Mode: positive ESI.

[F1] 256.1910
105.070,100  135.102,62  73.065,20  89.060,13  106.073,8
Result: Fragments: 135.102 C6H15O3+, 105.070 C8H9+. Ion formula C14H26NO3+; adduct and structure open. Likely class: Benzene and substituted derivatives. Confidence 1.00. tR 261 s.

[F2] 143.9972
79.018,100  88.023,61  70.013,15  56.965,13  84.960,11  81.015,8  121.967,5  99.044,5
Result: Not annotated. tR 262 s.

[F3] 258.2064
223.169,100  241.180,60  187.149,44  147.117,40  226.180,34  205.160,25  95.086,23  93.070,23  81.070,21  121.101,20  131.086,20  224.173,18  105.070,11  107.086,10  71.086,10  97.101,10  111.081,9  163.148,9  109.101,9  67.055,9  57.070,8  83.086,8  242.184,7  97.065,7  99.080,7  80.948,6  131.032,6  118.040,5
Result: Assigned ions: 241.180 C14H25O3+, 223.169 C14H23O2+. Ion formula C14H28NO3+; adduct and structure open. Confidence 1.00. tR 264 s.

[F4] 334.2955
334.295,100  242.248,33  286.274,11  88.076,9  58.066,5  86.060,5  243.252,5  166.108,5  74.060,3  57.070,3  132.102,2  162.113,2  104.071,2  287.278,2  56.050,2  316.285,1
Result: Peaks explained: 286.274 C17H36NO2+, 242.248 C15H32NO+, 88.076 C4H10NO+. Ion formula C18H40NO4+; adduct and structure open. Likely class: Organonitrogen compounds. Confidence 0.99. tR 265 s.

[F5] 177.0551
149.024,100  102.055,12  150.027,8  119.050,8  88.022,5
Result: Main product ions: 149.024 C8H5O3+, 119.050 C8H7O+. Ion formula C10H9O3+; adduct and structure open. May be an in-source fragment. Confidence 0.96. tR 270 s.

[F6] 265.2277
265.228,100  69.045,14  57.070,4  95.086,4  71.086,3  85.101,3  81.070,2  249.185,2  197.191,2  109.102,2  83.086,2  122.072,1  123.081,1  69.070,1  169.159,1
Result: Peaks explained: 95.086 C7H11+, 71.086 C5H11+, 69.045 C3H5N2+, 57.070 C4H9+. Likely formula C16H28N2O ([M+H]+, ion C16H29N2O+). Confidence 0.85. tR 274 s.
Structure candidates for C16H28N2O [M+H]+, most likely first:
CCCCCCCCCCC(=O)CCn1ccnc1 (in silico): 0.09
1-imidazol-1-yltridecan-1-one, CCCCCCCCCCCCC(=O)n1ccnc1: 0.09
none of these: 0.82

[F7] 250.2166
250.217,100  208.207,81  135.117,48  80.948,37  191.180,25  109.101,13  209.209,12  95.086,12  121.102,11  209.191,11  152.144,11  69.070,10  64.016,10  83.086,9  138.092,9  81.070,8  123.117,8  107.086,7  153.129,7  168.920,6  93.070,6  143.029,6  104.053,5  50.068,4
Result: Assigned ions: 208.207 C14H26N+, 135.117 C10H15+. Ion formula C16H28NO+; adduct and structure open. Confidence 0.99. tR 278 s.

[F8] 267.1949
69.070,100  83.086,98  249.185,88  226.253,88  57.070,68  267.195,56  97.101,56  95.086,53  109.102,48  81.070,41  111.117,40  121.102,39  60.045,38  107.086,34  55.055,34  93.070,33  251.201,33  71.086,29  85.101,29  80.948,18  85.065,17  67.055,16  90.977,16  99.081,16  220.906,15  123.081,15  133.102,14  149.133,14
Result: Main product ions: 249.185 C16H25O2+, 83.086 C6H11+, 69.070 C5H9+. Ion formula C16H27O3+; adduct and structure open. Confidence 0.99. tR 280 s.

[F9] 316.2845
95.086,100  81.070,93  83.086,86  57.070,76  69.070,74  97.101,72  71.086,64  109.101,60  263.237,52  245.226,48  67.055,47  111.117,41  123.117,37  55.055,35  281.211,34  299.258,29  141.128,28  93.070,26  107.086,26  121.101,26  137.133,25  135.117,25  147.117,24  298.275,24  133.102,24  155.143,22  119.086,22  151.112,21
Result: Main product ions: 95.086 C7H11+, 83.086 C6H11+, 81.070 C6H9+, 57.070 C4H9+. Ion formula C18H38NO3+; adduct and structure open. Confidence 1.00. tR 281 s.

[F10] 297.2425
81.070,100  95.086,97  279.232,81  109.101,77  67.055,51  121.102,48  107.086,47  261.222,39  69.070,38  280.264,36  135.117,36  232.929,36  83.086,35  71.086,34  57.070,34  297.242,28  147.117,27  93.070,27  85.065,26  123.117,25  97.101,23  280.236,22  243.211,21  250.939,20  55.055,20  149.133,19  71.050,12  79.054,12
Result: Main product ions: 95.086 C7H11+, 81.070 C6H9+. Ion formula C18H33O3+; adduct and structure open. Confidence 1.00. tR 286 s.

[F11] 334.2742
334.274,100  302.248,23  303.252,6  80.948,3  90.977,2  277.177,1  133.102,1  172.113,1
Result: Peaks explained: 302.248 C20H32NO+, 133.102 C10H13+. Ion formula C21H36NO2+; adduct and structure open. Confidence 0.98. tR 291 s.
Structure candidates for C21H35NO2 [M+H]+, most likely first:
COC1(C)CC2C3CCC4N(C)C(=O)CCC4(C)C3CCC2(C)C1: 0.11
COCC1CCC2C3CCC4N(C)C(=O)CCC4(C)C3CCC12C: 0.09
COC1C(C)CC2C3CCC4N(C)C(=O)CCC4(C)C3CCC21C: 0.07
COC1CC2C3C(C)CC4N(C)C(=O)CCC4(C)C3CCC2(C)C1: 0.04
none of these: 0.69

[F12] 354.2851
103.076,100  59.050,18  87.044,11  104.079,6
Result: Fragments: 103.076 C5H11O2+, 87.044 C4H7O2+, 59.050 C3H7O+. Likely formula C17H36O6 ([M+NH4]+, ion C17H40NO6+). Confidence 0.95. tR 294 s.
Structure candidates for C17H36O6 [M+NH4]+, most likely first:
CCCCOCCOCCOCOCCOCCOCCCC: 0.25
none of these: 0.75

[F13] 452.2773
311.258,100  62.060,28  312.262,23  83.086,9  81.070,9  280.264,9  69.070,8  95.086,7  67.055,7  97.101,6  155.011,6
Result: Main product ions: 311.258 C19H35O3+, 83.086 C6H11+, 81.070 C6H9+, 62.060 C2H8NO+. Level 3: LPE 16:1 | C21H42NO7P | [M+H]+. Double-bond position and branching are not determined. tR 295 s.

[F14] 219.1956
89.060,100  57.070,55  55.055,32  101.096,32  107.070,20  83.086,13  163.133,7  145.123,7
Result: Assigned ions: 57.070 C4H9+, 55.055 C4H7+. Ion formula C12H27O3+; adduct and structure open. Confidence 1.00. tR 296 s.

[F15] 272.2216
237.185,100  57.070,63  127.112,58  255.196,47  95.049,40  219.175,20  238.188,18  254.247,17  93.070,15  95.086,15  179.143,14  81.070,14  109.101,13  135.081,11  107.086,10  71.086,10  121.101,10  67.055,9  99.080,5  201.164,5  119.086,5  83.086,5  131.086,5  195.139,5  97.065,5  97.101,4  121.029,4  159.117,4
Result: Fragment formulas: 237.185 C15H25O2+, 127.112 C8H15O+, 57.070 C4H9+. Likely formula C15H26O3 ([M+NH4]+, ion C15H30NO3+). Confidence 0.98. tR 297 s.

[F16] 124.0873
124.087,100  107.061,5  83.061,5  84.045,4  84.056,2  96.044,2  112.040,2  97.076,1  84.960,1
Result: Ion formula C6H10N3+; adduct and structure open. Confidence 1.00. tR 298 s.

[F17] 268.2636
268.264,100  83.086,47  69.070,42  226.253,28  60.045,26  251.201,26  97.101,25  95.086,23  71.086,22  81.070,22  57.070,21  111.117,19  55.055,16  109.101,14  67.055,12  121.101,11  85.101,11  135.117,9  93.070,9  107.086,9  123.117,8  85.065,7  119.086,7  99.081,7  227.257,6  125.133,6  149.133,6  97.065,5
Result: Fragments: 226.253 C15H32N+, 83.086 C6H11+, 69.070 C5H9+. Ion formula C17H34NO+; adduct and structure open. Confidence 1.00. tR 299 s.
Structure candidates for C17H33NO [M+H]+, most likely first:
N-[(E)-pentadec-2-enyl]acetamide, CCCCCCCCCCCCC=CCNC(C)=O: 0.10
none of these: 0.90

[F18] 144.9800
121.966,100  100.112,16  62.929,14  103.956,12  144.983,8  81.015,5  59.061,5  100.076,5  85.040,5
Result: No annotation. tR 299 s.

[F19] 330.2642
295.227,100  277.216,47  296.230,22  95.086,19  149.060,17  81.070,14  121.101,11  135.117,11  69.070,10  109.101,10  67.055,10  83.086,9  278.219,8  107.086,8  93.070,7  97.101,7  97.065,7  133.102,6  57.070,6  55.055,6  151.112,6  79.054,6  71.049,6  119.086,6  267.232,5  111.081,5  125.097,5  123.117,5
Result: Main product ions: 295.227 C18H31O3+, 277.216 C18H29O2+. Likely formula C18H32O4 ([M+NH4]+, ion C18H36NO4+). Confidence 0.98. tR 301 s.

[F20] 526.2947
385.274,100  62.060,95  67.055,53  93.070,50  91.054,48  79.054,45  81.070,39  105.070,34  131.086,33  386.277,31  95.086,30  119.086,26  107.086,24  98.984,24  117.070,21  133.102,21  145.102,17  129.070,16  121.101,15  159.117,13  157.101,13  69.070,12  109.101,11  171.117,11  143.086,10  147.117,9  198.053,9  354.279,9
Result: Assigned ions: 385.274 C25H37O3+, 93.070 C7H9+, 91.054 C7H7+, 79.054 C6H7+, 67.055 C5H7+, 62.060 C2H8NO+. LPE 22:6, C27H44NO7P, [M+H]+; lysophosphatidylethanolamine by its class-specific fragments. tR 302 s.

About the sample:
Species: Mus musculus
MS platform: Q Exactive
Time: 10 weeks
Material: blood plasma
Dataset: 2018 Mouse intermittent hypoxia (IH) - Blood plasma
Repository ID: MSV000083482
